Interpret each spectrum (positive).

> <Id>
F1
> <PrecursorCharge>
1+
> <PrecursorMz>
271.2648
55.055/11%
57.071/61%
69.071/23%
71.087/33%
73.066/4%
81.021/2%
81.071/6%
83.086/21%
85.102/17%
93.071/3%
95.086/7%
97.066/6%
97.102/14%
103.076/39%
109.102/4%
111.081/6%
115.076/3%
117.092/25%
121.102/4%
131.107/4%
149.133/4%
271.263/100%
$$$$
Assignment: Ion C17H35O2+, likely [M+H]+ of C17H34O2; structure open. Likely class: Fatty Acyls. (p = 0.98). tR 63.1 min.
Chance of each structure for C17H34O2 [M+H]+: Methyl hexadecanoate, CCCCCCCCCCCCCCCC(=O)OC: 0.38 | other: 0.62
Fragment ions: 55.055 C4H7+ | 57.071 C4H9+ | 69.071 C5H9+ | 71.087 C5H11+ | 73.066 C4H9O+ | 81.071 C6H9+ | 83.086 C6H11+ | 85.102 C6H13+ | 93.071 C7H9+ | 95.086 C7H11+ | 97.066 C6H9O+ | 97.102 C7H13+ | 103.076 C5H11O2+ | 109.102 C8H13+ | 111.081 C7H11O+ | 115.076 C6H11O2+ | 117.092 C6H13O2+ | 121.102 C9H13+ | 131.107 C7H15O2+ | 149.133 C11H17+ | 271.263 C17H35O2+ precursor

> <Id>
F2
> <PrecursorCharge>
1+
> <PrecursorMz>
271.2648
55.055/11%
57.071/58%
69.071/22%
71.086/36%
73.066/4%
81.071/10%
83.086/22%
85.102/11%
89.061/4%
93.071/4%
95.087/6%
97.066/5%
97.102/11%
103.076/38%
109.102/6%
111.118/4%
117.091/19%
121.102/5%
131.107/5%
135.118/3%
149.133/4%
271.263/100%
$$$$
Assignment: Ion C17H35O2+, likely [M+H]+ of C17H34O2; structure open. Likely class: Fatty Acyls. (p = 0.99). tR 63.0 min.
Chance of each structure for C17H34O2 [M+H]+: Methyl hexadecanoate, CCCCCCCCCCCCCCCC(=O)OC: 0.38 | other: 0.62
Fragment ions: 55.055 C4H7+ | 57.071 C4H9+ | 69.071 C5H9+ | 71.086 C5H11+ | 73.066 C4H9O+ | 81.071 C6H9+ | 83.086 C6H11+ | 85.102 C6H13+ | 93.071 C7H9+ | 95.087 C7H11+ | 97.066 C6H9O+ | 97.102 C7H13+ | 103.076 C5H11O2+ | 109.102 C8H13+ | 111.118 C8H15+ | 117.091 C6H13O2+ | 121.102 C9H13+ | 131.107 C7H15O2+ | 135.118 C10H15+ | 149.133 C11H17+ | 271.263 C17H35O2+ precursor

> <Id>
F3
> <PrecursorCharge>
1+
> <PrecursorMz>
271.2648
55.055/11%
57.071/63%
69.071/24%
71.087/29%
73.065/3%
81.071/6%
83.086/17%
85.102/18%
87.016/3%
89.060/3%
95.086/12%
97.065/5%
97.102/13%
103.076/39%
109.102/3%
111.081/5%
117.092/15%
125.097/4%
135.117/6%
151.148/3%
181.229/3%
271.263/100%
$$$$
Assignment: Ion C17H35O2+, likely [M+H]+ of C17H34O2; structure open. Likely class: Fatty Acyls. (p = 0.97). tR 63.4 min.
Chance of each structure for C17H34O2 [M+H]+: Methyl hexadecanoate, CCCCCCCCCCCCCCCC(=O)OC: 0.38 | other: 0.62
Fragment ions: 55.055 C4H7+ | 57.071 C4H9+ | 69.071 C5H9+ | 71.087 C5H11+ | 73.065 C4H9O+ | 81.071 C6H9+ | 83.086 C6H11+ | 85.102 C6H13+ | 95.086 C7H11+ | 97.065 C6H9O+ | 97.102 C7H13+ | 103.076 C5H11O2+ | 109.102 C8H13+ | 111.081 C7H11O+ | 117.092 C6H13O2+ | 125.097 C8H13O+ | 135.117 C10H15+ | 271.263 C17H35O2+ precursor

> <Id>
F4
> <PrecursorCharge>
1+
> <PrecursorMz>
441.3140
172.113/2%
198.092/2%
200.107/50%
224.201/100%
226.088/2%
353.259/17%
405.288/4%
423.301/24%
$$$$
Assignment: Unknown. tR 62.8 min.

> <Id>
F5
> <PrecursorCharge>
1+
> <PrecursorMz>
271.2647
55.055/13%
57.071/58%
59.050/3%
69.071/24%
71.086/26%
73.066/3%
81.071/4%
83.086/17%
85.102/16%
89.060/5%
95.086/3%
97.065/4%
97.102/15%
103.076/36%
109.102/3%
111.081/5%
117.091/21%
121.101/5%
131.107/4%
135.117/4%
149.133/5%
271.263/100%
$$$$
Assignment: Ion C17H35O2+, likely [M+H]+ of C17H34O2; structure open. Likely class: Fatty Acyls. (p = 0.98). tR 62.9 min.
Chance of each structure for C17H34O2 [M+H]+: Methyl hexadecanoate, CCCCCCCCCCCCCCCC(=O)OC: 0.38 | other: 0.62
Fragment ions: 55.055 C4H7+ | 57.071 C4H9+ | 59.050 C3H7O+ | 69.071 C5H9+ | 71.086 C5H11+ | 73.066 C4H9O+ | 81.071 C6H9+ | 83.086 C6H11+ | 85.102 C6H13+ | 95.086 C7H11+ | 97.065 C6H9O+ | 97.102 C7H13+ | 103.076 C5H11O2+ | 109.102 C8H13+ | 111.081 C7H11O+ | 117.091 C6H13O2+ | 121.101 C9H13+ | 131.107 C7H15O2+ | 135.117 C10H15+ | 149.133 C11H17+ | 271.263 C17H35O2+ precursor

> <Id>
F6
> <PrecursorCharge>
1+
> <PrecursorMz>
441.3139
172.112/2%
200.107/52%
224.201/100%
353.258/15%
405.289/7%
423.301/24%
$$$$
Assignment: No annotation. tR 62.7 min.

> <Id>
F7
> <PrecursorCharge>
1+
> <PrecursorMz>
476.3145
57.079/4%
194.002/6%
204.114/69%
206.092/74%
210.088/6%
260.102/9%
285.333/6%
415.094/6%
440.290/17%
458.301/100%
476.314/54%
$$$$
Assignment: Unknown. tR 62.9 min.

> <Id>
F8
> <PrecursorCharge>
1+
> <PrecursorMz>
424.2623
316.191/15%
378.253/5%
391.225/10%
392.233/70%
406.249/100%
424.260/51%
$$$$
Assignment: Unknown. tR 63.4 min.

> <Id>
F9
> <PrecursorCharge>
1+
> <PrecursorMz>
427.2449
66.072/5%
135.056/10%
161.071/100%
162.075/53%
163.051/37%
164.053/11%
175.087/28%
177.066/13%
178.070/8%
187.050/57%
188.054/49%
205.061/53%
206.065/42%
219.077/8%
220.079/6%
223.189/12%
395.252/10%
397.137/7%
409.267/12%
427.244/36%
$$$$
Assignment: No annotation. tR 63.1 min.

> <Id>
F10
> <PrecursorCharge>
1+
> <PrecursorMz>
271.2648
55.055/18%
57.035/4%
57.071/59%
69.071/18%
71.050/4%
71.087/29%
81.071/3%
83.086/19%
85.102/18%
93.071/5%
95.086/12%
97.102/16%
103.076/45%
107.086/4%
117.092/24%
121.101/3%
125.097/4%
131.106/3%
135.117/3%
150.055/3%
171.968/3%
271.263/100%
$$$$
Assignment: Ion C17H35O2+, likely [M+H]+ of C17H34O2; structure open. Likely class: Fatty Acyls. (p = 0.97). tR 63.0 min.
Chance of each structure for C17H34O2 [M+H]+: Methyl hexadecanoate, CCCCCCCCCCCCCCCC(=O)OC: 0.37 | other: 0.63
Fragment ions: 55.055 C4H7+ | 57.035 C3H5O+ | 57.071 C4H9+ | 69.071 C5H9+ | 71.050 C4H7O+ | 71.087 C5H11+ | 81.071 C6H9+ | 83.086 C6H11+ | 85.102 C6H13+ | 93.071 C7H9+ | 95.086 C7H11+ | 97.102 C7H13+ | 103.076 C5H11O2+ | 107.086 C8H11+ | 117.092 C6H13O2+ | 121.101 C9H13+ | 125.097 C8H13O+ | 131.106 C7H15O2+ | 135.117 C10H15+ | 271.263 C17H35O2+ precursor

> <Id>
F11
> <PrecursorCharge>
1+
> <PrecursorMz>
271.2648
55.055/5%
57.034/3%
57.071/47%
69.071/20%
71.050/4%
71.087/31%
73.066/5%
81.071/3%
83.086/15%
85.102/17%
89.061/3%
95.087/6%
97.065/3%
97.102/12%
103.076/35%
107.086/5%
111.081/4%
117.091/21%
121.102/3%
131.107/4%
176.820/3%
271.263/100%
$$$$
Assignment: Ion C17H35O2+, likely [M+H]+ of C17H34O2; structure open. Likely class: Fatty Acyls. (p = 0.97). tR 63.1 min.
Chance of each structure for C17H34O2 [M+H]+: Methyl hexadecanoate, CCCCCCCCCCCCCCCC(=O)OC: 0.38 | other: 0.62
Fragment ions: 55.055 C4H7+ | 57.034 C3H5O+ | 57.071 C4H9+ | 69.071 C5H9+ | 71.050 C4H7O+ | 71.087 C5H11+ | 73.066 C4H9O+ | 81.071 C6H9+ | 83.086 C6H11+ | 85.102 C6H13+ | 95.087 C7H11+ | 97.065 C6H9O+ | 97.102 C7H13+ | 103.076 C5H11O2+ | 107.086 C8H11+ | 111.081 C7H11O+ | 117.091 C6H13O2+ | 121.102 C9H13+ | 131.107 C7H15O2+ | 271.263 C17H35O2+ precursor

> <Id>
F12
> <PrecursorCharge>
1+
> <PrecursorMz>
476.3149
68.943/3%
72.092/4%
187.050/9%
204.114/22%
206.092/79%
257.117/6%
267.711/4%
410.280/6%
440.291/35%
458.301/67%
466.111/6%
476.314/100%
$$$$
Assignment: No annotation. tR 63.4 min.

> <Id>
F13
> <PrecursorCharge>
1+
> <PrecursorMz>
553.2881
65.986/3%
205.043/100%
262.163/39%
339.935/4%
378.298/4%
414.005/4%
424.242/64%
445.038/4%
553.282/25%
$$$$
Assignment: No annotation. tR 63.3 min.

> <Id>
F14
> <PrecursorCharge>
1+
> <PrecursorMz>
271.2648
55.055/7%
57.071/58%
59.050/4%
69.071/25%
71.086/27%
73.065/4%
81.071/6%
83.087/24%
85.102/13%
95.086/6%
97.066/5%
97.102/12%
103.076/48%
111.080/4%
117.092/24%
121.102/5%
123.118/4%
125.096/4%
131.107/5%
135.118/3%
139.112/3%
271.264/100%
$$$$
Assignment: Ion C17H35O2+, likely [M+H]+ of C17H34O2; structure open. Likely class: Fatty Acyls. (p = 0.99). tR 63.1 min.
Chance of each structure for C17H34O2 [M+H]+: Methyl hexadecanoate, CCCCCCCCCCCCCCCC(=O)OC: 0.38 | other: 0.62
Fragment ions: 55.055 C4H7+ | 57.071 C4H9+ | 59.050 C3H7O+ | 69.071 C5H9+ | 71.086 C5H11+ | 73.065 C4H9O+ | 81.071 C6H9+ | 83.087 C6H11+ | 85.102 C6H13+ | 95.086 C7H11+ | 97.066 C6H9O+ | 97.102 C7H13+ | 103.076 C5H11O2+ | 111.080 C7H11O+ | 117.092 C6H13O2+ | 121.102 C9H13+ | 123.118 C9H15+ | 131.107 C7H15O2+ | 135.118 C10H15+ | 139.112 C9H15O+ | 271.264 C17H35O2+ precursor

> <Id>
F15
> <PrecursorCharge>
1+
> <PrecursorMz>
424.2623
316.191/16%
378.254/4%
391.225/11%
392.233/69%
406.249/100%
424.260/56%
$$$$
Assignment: Not annotated. tR 63.4 min.

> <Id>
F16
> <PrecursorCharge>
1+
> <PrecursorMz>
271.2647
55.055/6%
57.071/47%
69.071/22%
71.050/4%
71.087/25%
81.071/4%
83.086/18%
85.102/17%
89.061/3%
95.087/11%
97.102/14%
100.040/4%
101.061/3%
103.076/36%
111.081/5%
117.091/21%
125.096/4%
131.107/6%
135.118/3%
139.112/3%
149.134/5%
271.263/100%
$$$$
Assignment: Ion C17H35O2+, likely [M+H]+ of C17H34O2; structure open. Likely class: Fatty Acyls. (p = 0.97). tR 62.7 min.
Chance of each structure for C17H34O2 [M+H]+: Methyl hexadecanoate, CCCCCCCCCCCCCCCC(=O)OC: 0.38 | other: 0.62
Fragment ions: 55.055 C4H7+ | 57.071 C4H9+ | 69.071 C5H9+ | 71.050 C4H7O+ | 71.087 C5H11+ | 81.071 C6H9+ | 83.086 C6H11+ | 85.102 C6H13+ | 95.087 C7H11+ | 97.102 C7H13+ | 101.061 C5H9O2+ | 103.076 C5H11O2+ | 111.081 C7H11O+ | 117.091 C6H13O2+ | 125.096 C8H13O+ | 131.107 C7H15O2+ | 135.118 C10H15+ | 139.112 C9H15O+ | 149.134 C11H17+ | 271.263 C17H35O2+ precursor

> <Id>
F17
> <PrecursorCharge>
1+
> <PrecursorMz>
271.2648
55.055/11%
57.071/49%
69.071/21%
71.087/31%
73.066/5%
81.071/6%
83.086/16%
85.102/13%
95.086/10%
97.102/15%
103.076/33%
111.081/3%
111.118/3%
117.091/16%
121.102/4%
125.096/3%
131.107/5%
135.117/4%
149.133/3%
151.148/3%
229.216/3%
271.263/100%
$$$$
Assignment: Ion C17H35O2+, likely [M+H]+ of C17H34O2; structure open. Likely class: Fatty Acyls. (p = 0.97). tR 63.4 min.
Chance of each structure for C17H34O2 [M+H]+: Methyl hexadecanoate, CCCCCCCCCCCCCCCC(=O)OC: 0.38 | other: 0.62
Fragment ions: 55.055 C4H7+ | 57.071 C4H9+ | 69.071 C5H9+ | 71.087 C5H11+ | 73.066 C4H9O+ | 81.071 C6H9+ | 83.086 C6H11+ | 85.102 C6H13+ | 95.086 C7H11+ | 97.102 C7H13+ | 103.076 C5H11O2+ | 111.081 C7H11O+ | 111.118 C8H15+ | 117.091 C6H13O2+ | 121.102 C9H13+ | 125.096 C8H13O+ | 131.107 C7H15O2+ | 135.117 C10H15+ | 149.133 C11H17+ | 271.263 C17H35O2+ precursor

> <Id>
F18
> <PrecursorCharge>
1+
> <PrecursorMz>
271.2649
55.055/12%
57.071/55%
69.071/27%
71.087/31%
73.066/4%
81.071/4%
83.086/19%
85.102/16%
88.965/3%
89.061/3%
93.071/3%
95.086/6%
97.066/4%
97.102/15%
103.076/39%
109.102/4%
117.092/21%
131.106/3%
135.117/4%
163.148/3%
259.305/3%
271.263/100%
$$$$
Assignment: Ion C17H35O2+, likely [M+H]+ of C17H34O2; structure open. Likely class: Fatty Acyls. (p = 0.98). tR 63.2 min.
Chance of each structure for C17H34O2 [M+H]+: Methyl hexadecanoate, CCCCCCCCCCCCCCCC(=O)OC: 0.38 | other: 0.62
Fragment ions: 55.055 C4H7+ | 57.071 C4H9+ | 69.071 C5H9+ | 71.087 C5H11+ | 73.066 C4H9O+ | 81.071 C6H9+ | 83.086 C6H11+ | 85.102 C6H13+ | 93.071 C7H9+ | 95.086 C7H11+ | 97.066 C6H9O+ | 97.102 C7H13+ | 103.076 C5H11O2+ | 109.102 C8H13+ | 117.092 C6H13O2+ | 135.117 C10H15+ | 271.263 C17H35O2+ precursor

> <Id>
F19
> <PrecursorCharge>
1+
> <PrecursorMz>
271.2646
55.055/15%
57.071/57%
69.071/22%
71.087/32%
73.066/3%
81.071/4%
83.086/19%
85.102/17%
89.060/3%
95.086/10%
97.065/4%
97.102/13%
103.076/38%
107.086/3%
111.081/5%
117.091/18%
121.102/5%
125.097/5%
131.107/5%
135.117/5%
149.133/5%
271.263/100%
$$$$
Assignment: Ion C17H35O2+, likely [M+H]+ of C17H34O2; structure open. Likely class: Fatty Acyls. (p = 0.98). tR 62.9 min.
Chance of each structure for C17H34O2 [M+H]+: Methyl hexadecanoate, CCCCCCCCCCCCCCCC(=O)OC: 0.38 | other: 0.62
Fragment ions: 55.055 C4H7+ | 57.071 C4H9+ | 69.071 C5H9+ | 71.087 C5H11+ | 73.066 C4H9O+ | 81.071 C6H9+ | 83.086 C6H11+ | 85.102 C6H13+ | 95.086 C7H11+ | 97.065 C6H9O+ | 97.102 C7H13+ | 103.076 C5H11O2+ | 107.086 C8H11+ | 111.081 C7H11O+ | 117.091 C6H13O2+ | 121.102 C9H13+ | 125.097 C8H13O+ | 131.107 C7H15O2+ | 135.117 C10H15+ | 149.133 C11H17+ | 271.263 C17H35O2+ precursor

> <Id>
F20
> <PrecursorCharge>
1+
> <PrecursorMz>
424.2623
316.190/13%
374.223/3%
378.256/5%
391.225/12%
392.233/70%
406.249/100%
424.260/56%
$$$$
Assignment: Unassigned. tR 63.3 min.

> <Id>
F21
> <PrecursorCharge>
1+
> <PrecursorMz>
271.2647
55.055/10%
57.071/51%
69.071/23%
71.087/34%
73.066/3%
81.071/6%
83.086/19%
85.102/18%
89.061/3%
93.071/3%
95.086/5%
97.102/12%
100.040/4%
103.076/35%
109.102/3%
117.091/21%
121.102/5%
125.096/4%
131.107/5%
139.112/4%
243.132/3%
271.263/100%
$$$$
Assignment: Ion C17H35O2+, likely [M+H]+ of C17H34O2; structure open. Likely class: Fatty Acyls. (p = 0.97). tR 62.8 min.
Chance of each structure for C17H34O2 [M+H]+: Methyl hexadecanoate, CCCCCCCCCCCCCCCC(=O)OC: 0.38 | other: 0.62
Fragment ions: 55.055 C4H7+ | 57.071 C4H9+ | 69.071 C5H9+ | 71.087 C5H11+ | 73.066 C4H9O+ | 81.071 C6H9+ | 83.086 C6H11+ | 85.102 C6H13+ | 93.071 C7H9+ | 95.086 C7H11+ | 97.102 C7H13+ | 103.076 C5H11O2+ | 109.102 C8H13+ | 117.091 C6H13O2+ | 121.102 C9H13+ | 125.096 C8H13O+ | 131.107 C7H15O2+ | 139.112 C9H15O+ | 271.263 C17H35O2+ precursor

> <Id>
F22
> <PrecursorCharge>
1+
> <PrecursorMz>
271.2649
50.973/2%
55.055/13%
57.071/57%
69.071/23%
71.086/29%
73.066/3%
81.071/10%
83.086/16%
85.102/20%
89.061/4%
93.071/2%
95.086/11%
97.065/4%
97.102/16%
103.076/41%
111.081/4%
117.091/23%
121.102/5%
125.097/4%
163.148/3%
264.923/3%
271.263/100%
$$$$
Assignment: Ion C17H35O2+, likely [M+H]+ of C17H34O2; structure open. Likely class: Fatty Acyls. (p = 0.97). tR 63.3 min.
Chance of each structure for C17H34O2 [M+H]+: Methyl hexadecanoate, CCCCCCCCCCCCCCCC(=O)OC: 0.38 | other: 0.62
Fragment ions: 55.055 C4H7+ | 57.071 C4H9+ | 69.071 C5H9+ | 71.086 C5H11+ | 73.066 C4H9O+ | 81.071 C6H9+ | 83.086 C6H11+ | 85.102 C6H13+ | 93.071 C7H9+ | 95.086 C7H11+ | 97.065 C6H9O+ | 97.102 C7H13+ | 103.076 C5H11O2+ | 111.081 C7H11O+ | 117.091 C6H13O2+ | 121.102 C9H13+ | 125.097 C8H13O+ | 271.263 C17H35O2+ precursor

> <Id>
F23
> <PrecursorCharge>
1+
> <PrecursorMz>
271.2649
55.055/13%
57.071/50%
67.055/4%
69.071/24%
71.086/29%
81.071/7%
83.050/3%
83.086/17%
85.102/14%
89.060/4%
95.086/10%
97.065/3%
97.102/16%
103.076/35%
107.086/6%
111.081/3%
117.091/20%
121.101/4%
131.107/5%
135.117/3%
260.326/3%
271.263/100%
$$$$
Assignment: Ion C17H35O2+, likely [M+H]+ of C17H34O2; structure open. Likely class: Fatty Acyls. (p = 0.97). tR 63.2 min.
Chance of each structure for C17H34O2 [M+H]+: Methyl hexadecanoate, CCCCCCCCCCCCCCCC(=O)OC: 0.38 | other: 0.62
Fragment ions: 55.055 C4H7+ | 57.071 C4H9+ | 67.055 C5H7+ | 69.071 C5H9+ | 71.086 C5H11+ | 81.071 C6H9+ | 83.050 C5H7O+ | 83.086 C6H11+ | 85.102 C6H13+ | 95.086 C7H11+ | 97.065 C6H9O+ | 97.102 C7H13+ | 103.076 C5H11O2+ | 107.086 C8H11+ | 111.081 C7H11O+ | 117.091 C6H13O2+ | 121.101 C9H13+ | 131.107 C7H15O2+ | 135.117 C10H15+ | 271.263 C17H35O2+ precursor

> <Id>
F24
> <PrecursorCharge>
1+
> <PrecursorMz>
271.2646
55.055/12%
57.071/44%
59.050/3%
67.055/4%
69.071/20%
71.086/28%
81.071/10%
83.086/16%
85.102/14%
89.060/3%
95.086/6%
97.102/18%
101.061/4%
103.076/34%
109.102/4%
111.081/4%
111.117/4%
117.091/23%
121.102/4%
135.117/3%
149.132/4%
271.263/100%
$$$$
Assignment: Ion C17H35O2+, likely [M+H]+ of C17H34O2; structure open. Likely class: Fatty Acyls. (p = 0.98). tR 62.8 min.
Chance of each structure for C17H34O2 [M+H]+: Methyl hexadecanoate, CCCCCCCCCCCCCCCC(=O)OC: 0.38 | other: 0.62
Fragment ions: 55.055 C4H7+ | 57.071 C4H9+ | 59.050 C3H7O+ | 67.055 C5H7+ | 69.071 C5H9+ | 71.086 C5H11+ | 81.071 C6H9+ | 83.086 C6H11+ | 85.102 C6H13+ | 95.086 C7H11+ | 97.102 C7H13+ | 101.061 C5H9O2+ | 103.076 C5H11O2+ | 109.102 C8H13+ | 111.081 C7H11O+ | 111.117 C8H15+ | 117.091 C6H13O2+ | 121.102 C9H13+ | 135.117 C10H15+ | 271.263 C17H35O2+ precursor

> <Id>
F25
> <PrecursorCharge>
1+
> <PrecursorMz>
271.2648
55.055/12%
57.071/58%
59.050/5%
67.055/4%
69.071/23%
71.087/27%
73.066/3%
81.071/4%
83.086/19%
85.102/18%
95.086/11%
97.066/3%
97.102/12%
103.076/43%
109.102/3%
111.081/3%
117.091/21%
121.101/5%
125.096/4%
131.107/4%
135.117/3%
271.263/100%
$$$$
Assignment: Ion C17H35O2+, likely [M+H]+ of C17H34O2; structure open. Likely class: Fatty Acyls. (p = 0.98). tR 63.3 min.
Chance of each structure for C17H34O2 [M+H]+: Methyl hexadecanoate, CCCCCCCCCCCCCCCC(=O)OC: 0.38 | other: 0.62
Fragment ions: 55.055 C4H7+ | 57.071 C4H9+ | 59.050 C3H7O+ | 67.055 C5H7+ | 69.071 C5H9+ | 71.087 C5H11+ | 73.066 C4H9O+ | 81.071 C6H9+ | 83.086 C6H11+ | 85.102 C6H13+ | 95.086 C7H11+ | 97.066 C6H9O+ | 97.102 C7H13+ | 103.076 C5H11O2+ | 109.102 C8H13+ | 111.081 C7H11O+ | 117.091 C6H13O2+ | 121.101 C9H13+ | 125.096 C8H13O+ | 131.107 C7H15O2+ | 135.117 C10H15+ | 271.263 C17H35O2+ precursor

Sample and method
Sample origin: Streptomyces coelicolor
Mass spectrometer: Diones UltiMate 3000
Preparation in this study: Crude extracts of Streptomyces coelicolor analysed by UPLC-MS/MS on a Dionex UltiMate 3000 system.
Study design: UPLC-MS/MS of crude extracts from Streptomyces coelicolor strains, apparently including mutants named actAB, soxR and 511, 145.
Data set: Streptomyces data August 2019
Repository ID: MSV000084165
